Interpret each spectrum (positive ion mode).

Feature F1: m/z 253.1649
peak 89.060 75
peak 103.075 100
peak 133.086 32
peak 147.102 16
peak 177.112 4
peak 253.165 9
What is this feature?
Ion formula C11H25O6+; adduct and structure open. It comes off at 3.2 min.
Assigned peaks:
89.060 C4H9O2+ loss of C7H16O4
103.075 C5H11O2+ loss of C6H14O4
147.102 C7H15O3+ loss of C4H10O3
177.112 C8H17O4+ loss of C3H8O2
253.165 C11H25O6+ (precursor)

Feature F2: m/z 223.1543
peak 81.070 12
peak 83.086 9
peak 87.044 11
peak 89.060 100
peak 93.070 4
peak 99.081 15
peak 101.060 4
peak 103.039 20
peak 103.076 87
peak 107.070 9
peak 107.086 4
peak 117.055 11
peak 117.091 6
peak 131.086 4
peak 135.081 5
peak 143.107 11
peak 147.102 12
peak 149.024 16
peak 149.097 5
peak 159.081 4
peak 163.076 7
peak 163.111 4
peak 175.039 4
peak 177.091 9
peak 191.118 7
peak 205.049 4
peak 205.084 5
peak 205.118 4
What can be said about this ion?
Ion C10H23O5+, likely [M+H]+ of C10H22O5; structure open. Class: Organooxygen compounds. It comes off at 3.2 min.
Assigned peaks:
81.070 C6H9+ loss of C4H14O5
83.086 C6H11+ loss of C4H12O5
87.044 C4H7O2+ loss of C6H16O3
89.060 C4H9O2+ loss of C6H14O3
99.081 C6H11O+ loss of C4H12O4
103.039 C4H7O3+ loss of C6H16O2
103.076 C5H11O2+ loss of C5H12O3
107.070 C4H11O3+ loss of C6H12O2
107.086 C8H11+ loss of C2H12O5
117.055 C5H9O3+ loss of C5H14O2
117.091 C6H13O2+ loss of C4H10O3
135.081 C9H11O+ loss of CH12O4
143.107 C8H15O2+ loss of C2H8O3
147.102 C7H15O3+ loss of C3H8O2
Ranked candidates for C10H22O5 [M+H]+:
CC(O)COC(C)COCCOCCO (in silico), p=0.16
2-[2-[2-(2-hydroxyethoxy)ethoxy]propoxy]propan-1-ol, CC(CO)OCC(C)OCCOCCO, p=0.08
CC(CO)OC(C)COCCOCCO (in silico), p=0.03
other, p=0.73

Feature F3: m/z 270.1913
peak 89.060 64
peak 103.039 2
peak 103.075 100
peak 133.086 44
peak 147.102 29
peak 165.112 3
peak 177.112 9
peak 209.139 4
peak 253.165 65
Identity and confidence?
[M+NH4]+ of C11H24O6: 2,5,8,11,14-Pentaoxahexadecan-16-ol, COCCOCCOCCOCCOCCO. It comes off at 3.3 min.
Assigned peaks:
89.060 C4H9O2+ loss of C7H19NO4
103.075 C5H11O2+ (*CCOCCOC)
147.102 C7H15O3+ (*CCOCCOCCOC)
177.112 C8H17O4+ loss of C3H11NO2
253.165 C11H25O6+ loss of NH3
Ranked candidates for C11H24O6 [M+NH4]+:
2,5,8,11,14-Pentaoxahexadecan-16-ol, COCCOCCOCCOCCOCCO, p=0.95
other, p=0.05

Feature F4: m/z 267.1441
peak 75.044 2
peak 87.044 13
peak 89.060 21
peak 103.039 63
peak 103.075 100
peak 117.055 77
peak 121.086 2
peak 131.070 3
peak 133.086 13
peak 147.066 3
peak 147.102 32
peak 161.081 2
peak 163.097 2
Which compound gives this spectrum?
Ion C11H23O7+, likely [M+H]+ of C11H22O7; structure open. Class: Carboxylic acids and derivatives. It comes off at 3.3 min.
Assigned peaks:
87.044 C4H7O2+ loss of C7H16O5
89.060 C4H9O2+ loss of C7H14O5
103.039 C4H7O3+ loss of C7H16O4
103.075 C5H11O2+ loss of C6H12O5
117.055 C5H9O3+ loss of C6H14O4
147.102 C7H15O3+ loss of C4H8O4

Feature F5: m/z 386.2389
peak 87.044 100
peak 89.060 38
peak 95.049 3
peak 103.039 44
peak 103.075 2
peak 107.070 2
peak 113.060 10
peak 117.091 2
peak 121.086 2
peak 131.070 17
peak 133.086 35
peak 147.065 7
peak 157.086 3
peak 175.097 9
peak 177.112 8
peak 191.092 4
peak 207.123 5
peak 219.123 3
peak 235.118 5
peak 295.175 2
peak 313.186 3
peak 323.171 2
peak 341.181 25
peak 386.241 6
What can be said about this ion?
Ion C16H36NO9+, likely [M+NH4]+ of C16H32O9; structure open. It comes off at 3.3 min.
Assigned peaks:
87.044 C4H7O2+
89.060 C4H9O2+
103.039 C4H7O3+
113.060 C6H9O2+
131.070 C6H11O3+
147.065 C6H11O4+
175.097 C8H15O4+
177.112 C8H17O4+
207.123 C9H19O5+ loss of C7H17NO4
341.181 C14H29O9+ loss of C2H7N
386.241 C16H36NO9+ (precursor)
Ranked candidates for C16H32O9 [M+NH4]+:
CCOC(=O)COCCOCCOCCOCCOCCOCCO, p=0.16
other, p=0.84

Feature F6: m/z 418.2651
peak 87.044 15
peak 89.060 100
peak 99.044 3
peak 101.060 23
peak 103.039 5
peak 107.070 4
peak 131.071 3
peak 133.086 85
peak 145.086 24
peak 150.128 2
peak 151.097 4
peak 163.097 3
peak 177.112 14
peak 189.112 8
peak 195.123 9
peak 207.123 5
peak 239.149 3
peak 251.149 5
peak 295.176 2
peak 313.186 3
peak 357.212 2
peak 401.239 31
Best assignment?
Ion C17H40NO10+, likely [M+NH4]+ of C17H36O10; structure open. Class: Glycerolipids. It comes off at 3.3 min.
Assigned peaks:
87.044 C4H7O2+
89.060 C4H9O2+
101.060 C5H9O2+
103.039 C4H7O3+
145.086 C7H13O3+
151.097 C6H15O4+
177.112 C8H17O4+
189.112 C9H17O4+
195.123 C8H19O5+
207.123 C9H19O5+
401.239 C17H37O10+ loss of NH3
Ranked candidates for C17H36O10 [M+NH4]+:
OCCOCCOCCOCCOCCOCC(O)COCCOCCO (in silico), p=0.08
OCCOCCOCCOCCOCC(O)COCCOCCOCCO (in silico), p=0.07
other, p=0.85

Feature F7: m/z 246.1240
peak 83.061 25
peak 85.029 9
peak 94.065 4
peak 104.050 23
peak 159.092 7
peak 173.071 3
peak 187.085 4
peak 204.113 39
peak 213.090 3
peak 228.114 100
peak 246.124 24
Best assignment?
Putatively 4-Acetamidoantipyrine (C13H15N3O2, [M+H]+): CC(=O)Nc1c(C)n(C)n(-c2ccccc2)c1=O. Class: Organoheterocyclic compounds / Azoles. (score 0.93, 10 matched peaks). It comes off at 3.4 min.
Assigned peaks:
83.061 C4H7N2+ loss of C9H9NO2
94.065 C6H8N+ loss of C7H8N2O2
104.050 C7H6N+ loss of C6H10N2O2
159.092 C10H11N2+ loss of C3H5NO2
173.071 C10H9N2O+ loss of C3H7NO
204.113 C11H14N3O+ loss of C2H2O
228.114 C13H14N3O+ loss of H2O
246.124 C13H16N3O2+ (precursor)

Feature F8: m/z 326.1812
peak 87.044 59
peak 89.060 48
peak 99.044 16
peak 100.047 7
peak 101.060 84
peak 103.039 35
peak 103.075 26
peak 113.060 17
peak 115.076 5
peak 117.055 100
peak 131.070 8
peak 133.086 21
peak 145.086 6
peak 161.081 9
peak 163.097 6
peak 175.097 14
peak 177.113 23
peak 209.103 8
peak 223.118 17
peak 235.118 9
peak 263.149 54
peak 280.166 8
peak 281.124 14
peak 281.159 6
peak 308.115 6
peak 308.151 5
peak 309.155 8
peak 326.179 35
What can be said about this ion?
Ion C13H28NO8+, likely [M+NH4]+ of C13H24O8; structure open. Class: Carboxylic acids and derivatives. It comes off at 3.4 min.
Assigned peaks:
87.044 C4H7O2+
89.060 C4H9O2+
99.044 C5H7O2+
101.060 C5H9O2+
103.039 C4H7O3+
103.075 C5H11O2+
113.060 C6H9O2+
115.076 C6H11O2+
117.055 C5H9O3+
131.070 C6H11O3+ loss of C7H17NO5
145.086 C7H13O3+ loss of C6H15NO5
161.081 C7H13O4+ loss of C6H15NO4
163.097 C7H15O4+ loss of C6H13NO4
175.097 C8H15O4+ loss of C5H13NO4
177.113 C8H17O4+ loss of C5H11NO4
209.103 C8H17O6+ loss of C5H11NO2
223.118 C9H19O6+ loss of C4H9NO2
235.118 C10H19O6+ loss of C3H9NO2
263.149 C12H23O6+ loss of CH5NO2
281.124 C11H21O8+ loss of C2H7N
281.159 C12H25O7+ loss of CH3NO
309.155 C13H25O8+ loss of NH3
326.179 C13H28NO8+ (precursor)

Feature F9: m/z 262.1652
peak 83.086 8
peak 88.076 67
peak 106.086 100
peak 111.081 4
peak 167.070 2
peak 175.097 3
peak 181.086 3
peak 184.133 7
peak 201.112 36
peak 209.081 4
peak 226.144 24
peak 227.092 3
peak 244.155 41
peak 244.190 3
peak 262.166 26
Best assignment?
Ion C12H24NO5+, likely [M+H]+ of C12H23NO5; structure open. Class: Fatty Acyls. It comes off at 3.4 min.
Assigned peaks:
83.086 C6H11+ loss of C6H13NO5
88.076 C4H10NO+ loss of C8H14O4
106.086 C4H12NO2+ loss of C8H12O3
111.081 C7H11O+ loss of C5H13NO4
184.133 C10H18NO2+ loss of C2H6O3
201.112 C10H17O4+ loss of C2H7NO
226.144 C12H20NO3+ loss of 2 H2O
244.155 C12H22NO4+ loss of H2O
262.166 C12H24NO5+ (precursor)
Ranked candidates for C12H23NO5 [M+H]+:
O=C(O)CCCCCCC(=O)OCCNCCO (in silico), p=0.13
O=C(O)CCCCCCC(=O)N(CCO)CCO (in silico), p=0.06
other, p=0.81

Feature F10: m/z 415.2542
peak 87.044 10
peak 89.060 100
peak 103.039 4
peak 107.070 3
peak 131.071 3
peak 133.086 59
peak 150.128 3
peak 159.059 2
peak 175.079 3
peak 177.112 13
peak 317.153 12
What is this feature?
[M+H]+ of C18H38O10. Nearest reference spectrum Nonaethylene glycol, OCCOCCOCCOCCOCCOCCOCCOCCOCCO; the fit is partial, so an isomer is as likely. (Organooxygen compounds). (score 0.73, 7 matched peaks). It comes off at 3.5 min.
Assigned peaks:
87.044 C4H7O2+
89.060 C4H9O2+
107.070 C4H11O3+
131.071 C6H11O3+
177.112 C8H17O4+

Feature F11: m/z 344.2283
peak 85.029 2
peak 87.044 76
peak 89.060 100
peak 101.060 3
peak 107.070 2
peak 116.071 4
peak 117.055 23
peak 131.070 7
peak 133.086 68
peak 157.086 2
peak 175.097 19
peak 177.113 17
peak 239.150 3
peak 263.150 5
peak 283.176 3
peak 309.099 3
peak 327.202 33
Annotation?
Ion C14H34NO8+, likely [M+NH4]+ of C14H30O8; structure open. Class: Organooxygen compounds. It comes off at 3.5 min.
Assigned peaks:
87.044 C4H7O2+
89.060 C4H9O2+
117.055 C5H9O3+
131.070 C6H11O3+
175.097 C8H15O4+ loss of C6H19NO4
177.113 C8H17O4+ loss of C6H17NO4
263.150 C12H23O6+ loss of C2H11NO2
327.202 C14H31O8+ loss of NH3
Ranked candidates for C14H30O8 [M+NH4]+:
heptaethylene glycol, OCCOCCOCCOCCOCCOCCOCCO, p=0.18
COC(COCCOCCOCCOCCOCCO)OC (in silico), p=0.10
other, p=0.72

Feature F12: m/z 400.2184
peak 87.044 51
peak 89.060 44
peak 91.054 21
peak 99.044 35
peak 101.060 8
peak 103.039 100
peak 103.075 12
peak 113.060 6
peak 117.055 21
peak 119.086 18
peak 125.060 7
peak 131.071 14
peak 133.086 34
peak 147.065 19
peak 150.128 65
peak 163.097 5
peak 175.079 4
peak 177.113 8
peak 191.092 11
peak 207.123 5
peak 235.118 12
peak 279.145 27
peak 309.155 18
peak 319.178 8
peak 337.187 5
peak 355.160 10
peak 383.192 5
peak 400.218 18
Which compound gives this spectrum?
Best ion formula, uncertain: C16H34NO10+. It comes off at 3.5 min.
Assigned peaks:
87.044 C4H7O2+
89.060 C4H9O2+
91.054 C7H7+
99.044 C5H7O2+
101.060 C5H9O2+
103.039 C4H7O3+
103.075 C5H11O2+
113.060 C6H9O2+
117.055 C5H9O3+
119.086 C9H11+
125.060 C7H9O2+
131.071 C6H11O3+
147.065 C6H11O4+
150.128 C10H16N+
163.097 C7H15O4+
177.113 C8H17O4+
191.092 C8H15O5+
207.123 C9H19O5+ loss of C7H15NO5
235.118 C10H19O6+ loss of C6H15NO4
279.145 C12H23O7+ loss of C4H11NO3
309.155 C13H25O8+ loss of C3H9NO2
337.187 C15H29O8+ loss of CH5NO2
355.160 C14H27O10+ loss of C2H7N
383.192 C16H31O10+ loss of NH3
400.218 C16H34NO10+ (precursor)

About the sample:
Source given for the study: environmental samples
Instrument: Q Exactive
Preparation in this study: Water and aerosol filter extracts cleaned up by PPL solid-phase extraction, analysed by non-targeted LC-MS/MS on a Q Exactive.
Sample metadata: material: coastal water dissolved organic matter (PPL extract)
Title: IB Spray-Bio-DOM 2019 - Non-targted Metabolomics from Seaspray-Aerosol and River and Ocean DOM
